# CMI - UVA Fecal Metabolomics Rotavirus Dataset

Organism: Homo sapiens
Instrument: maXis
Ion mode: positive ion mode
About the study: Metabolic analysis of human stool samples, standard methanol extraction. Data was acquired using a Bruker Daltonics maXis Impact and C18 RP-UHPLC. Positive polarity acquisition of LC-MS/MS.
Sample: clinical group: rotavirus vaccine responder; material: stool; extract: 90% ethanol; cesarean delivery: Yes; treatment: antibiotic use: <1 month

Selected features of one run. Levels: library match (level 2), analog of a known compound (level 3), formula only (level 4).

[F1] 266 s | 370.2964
79.0553 (25, C6H7+), 85.0281 (509, C4H5O2+), 98.1085 (23), 105.0720 (19), 107.0917 (15), 109.0982 (16), 111.0809 (29, C7H11O+), 115.0532 (16), 121.1032 (16), 123.0780 (16), 127.1092 (15), 128.0614 (16), 129.0548 (22, C6H9O3+), 135.0838 (16), 139.0391 (14), 144.1017 (20), 147.0426 (15), 165.0700 (21), 185.1224 (15), 195.1051 (15), 197.0103 (34), 198.0764 (19), 209.1910 (37, C14H25O+), 221.1146 (23), 235.0859 (23), 241.0648 (17), 255.0734 (19), 263.1069 (19), 273.0067 (20), 285.0495 (15), 295.1635 (16), 311.2276 (46), 319.2429 (16), 333.2663 (15), 368.2828 (23), 370.2966 (999, C21H40NO4+ precursor)
Result: The ion is C21H40NO4+. (p = 0.99)

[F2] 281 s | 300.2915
81.0693 (94, C6H9+), 83.0836 (46), 93.0697 (86, C7H9+), 94.0748 (67), 95.0843 (172), 97.0669 (53), 105.0698 (44, C8H9+), 106.0873 (53, C4H12NO2+), 109.0976 (54), 121.1054 (61), 123.1158 (47), 135.1167 (105, C10H15+), 137.0947 (57), 149.1357 (40), 152.1517 (44), 158.1020 (50), 164.0757 (44), 171.0392 (40), 179.1777 (61), 188.0478 (74), 189.1174 (65), 197.0961 (69), 217.0784 (47), 227.2534 (82), 229.0847 (42), 231.1241 (51), 253.2673 (72), 254.2316 (65), 255.0906 (47), 256.1559 (100), 265.2711 (60), 267.1960 (42), 281.1920 (47), 281.2223 (93), 282.2802 (999, C18H36NO+ loss of H2O), 283.2849 (261)
Result: The ion is C18H38NO2+. (p = 1.00)

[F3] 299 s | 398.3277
81.0697 (13), 83.0851 (26, C6H11+), 85.0281 (560, C4H5O2+), 86.0297 (15), 105.0405 (18), 107.0846 (15), 125.0970 (12), 134.0951 (15), 135.1192 (35), 144.1052 (21), 151.9858 (15), 162.1021 (13), 162.1198 (14), 163.1161 (12), 193.1924 (13), 197.1341 (13), 208.9900 (16), 219.2120 (28, C16H27+), 231.0312 (13), 237.2272 (21), 238.2284 (13), 239.1298 (18), 246.0400 (14), 249.0702 (13), 255.1611 (28), 259.1433 (16), 263.0815 (22), 264.9926 (14), 269.1719 (14), 283.2088 (15), 322.1613 (15), 339.2581 (69), 351.1675 (14), 353.2076 (13), 383.1737 (24), 398.3283 (999, C23H44NO4+ precursor)
Result: The ion is C23H44NO4+. Class: Fatty Acyls. (p = 0.98)

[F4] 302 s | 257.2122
81.0698 (47, C6H9+), 82.0737 (30), 85.1014 (62, C6H13+), 89.0615 (34), 95.0850 (128, C7H11+), 96.0923 (21), 97.0880 (18), 99.1204 (28), 103.0790 (26), 104.9772 (13), 109.0997 (31), 111.1156 (13), 115.0047 (18), 117.0913 (14, C6H13O2+), 123.1176 (54, C9H15+), 145.0181 (21), 153.0201 (14), 159.1093 (16), 163.0695 (35), 165.1640 (47, C12H21+ loss of C3H8O3), 175.0844 (15), 183.1757 (191, C12H23O+ loss of C3H6O2), 184.1784 (27), 191.0047 (11), 194.1358 (12), 196.1775 (14), 199.1359 (13), 201.1870 (93), 212.0963 (15), 219.0411 (14), 219.1970 (29, C12H27O3+ loss of C3H2), 223.1629 (15), 232.1495 (17), 238.1530 (13), 253.8118 (18), 257.2125 (999, C15H29O3+ precursor)
Result: The ion is C15H29O3+. (p = 0.99)

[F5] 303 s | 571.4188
85.0999 (11), 93.0202 (21), 95.0830 (12), 112.0280 (121), 121.0342 (46), 131.0006 (64), 149.0121 (46), 183.1735 (15), 203.1132 (83), 204.1143 (20), 223.0504 (52), 239.1311 (17), 257.1412 (33), 275.1550 (44), 293.1662 (16), 294.1965 (999), 294.6994 (347), 295.1997 (85), 295.6968 (12), 296.1957 (25), 297.2048 (899, C15H30NaO4+), 298.2099 (92), 299.2081 (11), 301.1469 (17), 313.2792 (10), 314.7095 (16), 331.1793 (22), 349.1919 (23), 431.3045 (30), 431.8078 (35)
Result: The ion is C30H60NaO8+. Class: Glycerolipids. (p = 0.98)

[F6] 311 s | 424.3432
81.0702 (49, C6H9+), 83.0893 (23), 85.0288 (421, C4H5O2+), 85.0718 (11), 85.1049 (13), 87.0319 (14), 91.0503 (14), 95.0878 (23), 97.1016 (12), 122.0722 (11), 144.1012 (21), 152.0614 (11), 155.1030 (12), 161.9686 (12), 162.1113 (11), 167.9781 (12), 175.1559 (12), 187.1497 (13), 202.0132 (13), 221.2256 (15), 241.1543 (17), 245.2245 (12), 255.1615 (13), 262.0180 (16), 263.2368 (17), 281.2556 (11), 283.1885 (17), 301.1634 (11), 309.1006 (13), 309.2265 (12), 329.2958 (14), 332.2262 (16), 358.9953 (11), 403.1709 (12), 404.3121 (14), 424.3440 (999, C25H46NO4+ precursor)
Result: The ion is C25H46NO4+. Class: Fatty Acyls. (p = 0.99)

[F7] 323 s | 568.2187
77.0380 (18), 86.0944 (10), 105.0340 (244, C7H5O+), 106.0384 (25), 109.1025 (11), 149.0232 (19), 149.0607 (999, C9H9O2+), 150.0637 (132), 181.0622 (11), 193.0873 (283, C11H13O3+), 194.0908 (36), 199.1804 (14), 233.0806 (55), 299.1335 (11), 337.2011 (10), 341.0992 (54), 342.1009 (23), 385.1137 (11), 418.1508 (10), 451.1356 (14), 565.3018 (28), 566.3337 (15)
Result: Ion C30H34NO10+, likely [M+NH4]+ of C30H30O10; structure open. (p = 0.96).
Candidates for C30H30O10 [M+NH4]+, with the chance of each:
- O=C(OCCOCCOC(=O)c1ccccc1C(=O)OCCOCCOC(=O)c1ccccc1)c1ccccc1 (in silico) (19%)
- other (81%)

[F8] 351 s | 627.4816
85.1012 (16), 89.0607 (29), 112.0285 (23), 121.0328 (12), 131.0031 (14), 133.0865 (52), 177.1117 (19), 188.1053 (12), 217.1261 (20), 223.0519 (22), 303.1859 (19), 322.2268 (352), 322.7284 (114), 323.2298 (47), 324.2640 (11), 325.2364 (999, C17H34NaO4+), 326.2396 (189), 327.2420 (25), 473.3509 (10), 473.8530 (11), 624.3768 (25), 624.8746 (22)
Result: The ion is C34H68NaO8+. Class: Glycerolipids. (p = 0.99)

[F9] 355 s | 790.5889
85.1012 (128, C6H13+), 87.0429 (72), 89.0595 (413, C4H9O2+), 98.1049 (20), 99.1187 (27), 103.0377 (20), 117.0907 (68, C6H13O2+), 125.1330 (28, C9H17+), 133.0869 (534, C6H13O3+), 134.0881 (26), 161.1139 (20), 177.1134 (228, C8H17O4+), 178.1132 (23), 183.2105 (39, C13H27+), 219.1263 (34), 221.1402 (59), 243.1155 (25), 265.1693 (74), 271.2662 (82), 281.1663 (19), 283.1708 (25, C19H23O2+), 309.1866 (55, C21H25O2+), 315.3040 (40), 327.2010 (19), 399.2606 (22, C18H39O9+), 485.2889 (21), 503.1147 (19), 529.3353 (27), 591.3738 (29), 643.4937 (19), 681.4007 (20), 729.5322 (36), 773.5655 (381, C39H81O14+ loss of NH3), 774.5602 (123, C38H80NO14+ loss of CH4), 775.5804 (30), 790.5905 (999, C39H84NO14+ precursor)
Result: The ion is C39H84NO14+. Class: Organooxygen compounds. (p = 0.92)

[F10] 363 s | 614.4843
85.1002 (213), 87.0444 (48, C4H7O2+), 89.0600 (731, C4H9O2+), 90.0643 (52), 99.1158 (64), 103.0390 (44, C4H7O3+), 111.1168 (58, C8H15+), 113.1320 (137, C8H17+), 117.0915 (55, C6H13O2+), 127.1477 (106, C9H19+), 131.0710 (85, C6H11O3+), 133.0870 (999, C6H13O3+), 134.0896 (75), 139.1513 (33), 141.1629 (35), 177.1147 (478, C11H15NO+•), 183.2142 (33), 221.1396 (227, C10H21O5+), 227.2344 (37), 249.1766 (45), 265.1645 (109), 271.2656 (171), 283.1722 (58), 309.1894 (70), 315.2912 (180, C19H39O3+), 327.2037 (94, C14H31O8+), 353.2155 (39), 359.3213 (49), 371.2305 (73), 415.2553 (343, C18H39O10+), 416.2526 (49), 553.4292 (70), 597.4600 (706, C31H65O10+ loss of NH3), 598.4622 (270), 599.4713 (89), 614.4857 (738, C31H68NO10+ precursor)
Result: The ion is C31H68NO10+. Class: Organooxygen compounds. (p = 0.98)

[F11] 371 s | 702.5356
85.1009 (121, C6H13+), 89.0601 (927, C4H9O2+), 90.0646 (59), 97.1003 (78), 99.1182 (189, C7H15+), 111.1183 (66), 113.1355 (156), 127.1495 (270, C9H19+), 128.9850 (59), 131.0696 (102), 133.0868 (999, C6H13O3+), 134.0911 (133), 177.1115 (632), 178.1174 (60), 179.1301 (69), 183.2153 (116), 221.1382 (178, C10H21O5+), 223.1592 (55), 265.1628 (193), 271.2633 (134, C17H35O2+), 309.1919 (159, C14H29O7+), 315.2964 (188), 395.1202 (61), 398.1611 (52), 406.2937 (62), 415.2510 (72), 459.2701 (106), 503.3121 (300), 685.4553 (77), 685.5117 (685, C35H73O12+ loss of NH3), 686.5091 (372, C34H72NO12+ loss of CH4), 687.5288 (57), 699.3406 (92), 699.4265 (55), 700.3739 (67), 702.5369 (912, C35H76NO12+ precursor)
Result: The ion is C35H76NO12+. Class: Organooxygen compounds. (p = 0.98)

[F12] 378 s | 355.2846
79.0542 (21, C6H7+), 81.0699 (122, C6H9+), 83.0850 (58, C6H11+), 85.0999 (21), 91.0538 (23, C7H7+), 93.0705 (36, C7H9+), 95.0862 (135, C7H11+), 97.0648 (15, C6H9O+), 99.0815 (15, C6H11O+), 105.0713 (22, C8H9+), 107.0859 (29, C8H11+), 109.1013 (117, C8H13+), 111.1182 (26, C8H15+), 119.0860 (26, C9H11+), 121.1014 (45, C9H13+), 123.1169 (70, C9H15+), 133.0989 (41), 135.1200 (34), 137.1338 (38, C10H17+), 147.1199 (33), 149.1343 (34), 151.1490 (20, C11H19+), 155.1407 (15), 161.1339 (37, C12H17+), 163.1492 (34, C12H19+), 165.1647 (52, C12H21+), 175.1498 (32, C13H19+), 179.1804 (31, C13H23+), 189.1640 (25, C14H21+), 245.2285 (229), 246.2313 (49), 263.2387 (296, C18H31O+ loss of C3H8O3), 264.2423 (41), 337.2754 (214, C21H37O3+ loss of H2O), 338.2775 (36), 355.2836 (999, C21H39O4+ precursor)
Result: C21H38O4, seen as [M+H]+: MG 18:2. Double-bond position and branching are not determined. Belongs to monoacylglycerol.

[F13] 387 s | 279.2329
81.0701 (679, C6H9+), 83.0855 (101, C6H11+), 84.0897 (64), 93.0702 (155, C7H9+), 94.0747 (64), 95.0859 (797, C7H11+), 97.0984 (75), 105.0707 (73, C8H9+), 109.0998 (458), 111.1161 (97), 119.0865 (138, C9H11+), 123.0816 (122, C8H11O+), 123.1224 (153), 125.1184 (73), 127.1142 (90), 135.1175 (148, C10H15+), 137.1345 (204), 145.0993 (58), 149.1353 (64), 155.9868 (71), 158.1624 (88), 162.1269 (71), 180.1434 (60), 187.1397 (112), 209.1281 (73), 209.1523 (144), 210.1567 (165), 213.0008 (71), 217.1100 (95), 223.1739 (60), 244.2218 (92), 251.9458 (64), 262.2267 (92), 264.1236 (71), 275.0218 (73), 279.2330 (999, C18H31O2+ precursor)
Result: The ion is C18H31O2+. (p = 1.00)

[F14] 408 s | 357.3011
79.0537 (71, C6H7+), 81.0698 (132, C6H9+), 83.0858 (238, C6H11+), 85.0654 (62, C5H9O+), 85.1017 (114, C6H13+), 93.0695 (103, C7H9+), 95.0858 (205, C7H11+), 97.0655 (78, C6H9O+), 97.1017 (149, C7H13+), 107.0858 (93, C8H11+), 109.1018 (169, C8H13+), 111.0810 (95, C7H11O+), 111.1155 (84), 121.1017 (319, C9H13+), 122.1037 (57), 123.1163 (75), 125.0966 (50, C8H13O+), 125.1348 (43), 135.1178 (246, C10H15+), 137.1323 (109, C10H17+), 139.1107 (64), 149.1341 (105), 151.1469 (65), 153.1318 (34), 163.1485 (43, C12H19+), 165.1652 (119, C12H21+), 167.1451 (36), 177.1641 (56, C13H21+), 247.2435 (460, C18H31+), 248.2481 (107), 265.2547 (999), 266.2595 (153), 284.2706 (32), 339.2913 (716, C21H39O3+ loss of H2O), 340.2960 (130), 357.3050 (46, C21H41O4+ precursor)
Result: C21H40O4, seen as [M+H]+: MG 18:1. The chain is known only by its carbons and double bonds. Belongs to monoacylglycerol.

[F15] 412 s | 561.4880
81.0704 (315, C6H9+), 83.0860 (776, C6H11+), 95.0855 (636, C7H11+), 97.0652 (125, C6H9O+), 97.1016 (645, C7H13+), 107.0863 (210, C8H11+), 109.1008 (418, C8H13+), 111.0816 (179, C7H11O+), 111.1172 (518, C8H15+), 119.0858 (171, C9H11+), 121.1026 (161, C9H13+), 123.1171 (216, C9H15+), 125.1328 (359, C9H17+), 133.1018 (340, C10H13+), 137.0975 (104, C9H13O+), 137.1324 (122, C10H17+), 147.1189 (276), 149.1334 (244, C11H17+), 151.1133 (183, C10H15O+), 153.1270 (165, C10H17O+), 161.1345 (203), 163.1448 (121), 165.1311 (171), 165.1647 (135, C12H21+), 167.1429 (109, C11H19O+), 175.1489 (308, C13H19+), 179.1449 (280), 193.1629 (283), 207.1741 (157), 245.2274 (550, C18H29+), 246.2309 (140), 263.2377 (999, C18H31O+), 264.2422 (235), 335.2961 (104, C22H39O2+), 543.4874 (210), 561.4899 (960, C36H65O4+ precursor)
Result: The ion is C36H65O4+. Class: Fatty Acyls. (p = 1.00)

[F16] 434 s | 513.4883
81.0694 (248, C6H9+), 83.0849 (140, C6H11+), 85.1015 (384, C6H13+), 86.1046 (30), 89.0598 (93), 95.0858 (531, C7H11+), 97.1011 (94, C7H13+), 98.1038 (17), 99.1170 (72, C7H15+), 101.0596 (34), 103.0745 (94), 109.1012 (166, C8H13+), 111.1164 (67, C8H15+), 113.1336 (43, C8H17+), 114.1338 (18), 117.0921 (26), 123.1173 (121, C9H15+), 125.1325 (94, C9H17+), 131.1057 (27), 137.1332 (81, C10H17+), 145.1219 (21), 151.1476 (59), 165.1664 (17), 216.9955 (15), 219.2194 (18), 221.2305 (64), 238.2226 (16), 239.2387 (777, C16H31O+), 240.2433 (78), 257.2487 (999, C16H33O2+), 258.2537 (152), 275.2583 (278, C16H35O3+), 276.2619 (25), 471.3430 (17), 510.3471 (24), 511.3433 (16)
Result: The ion is C32H65O4+. Class: Fatty Acyls. (p = 1.00)
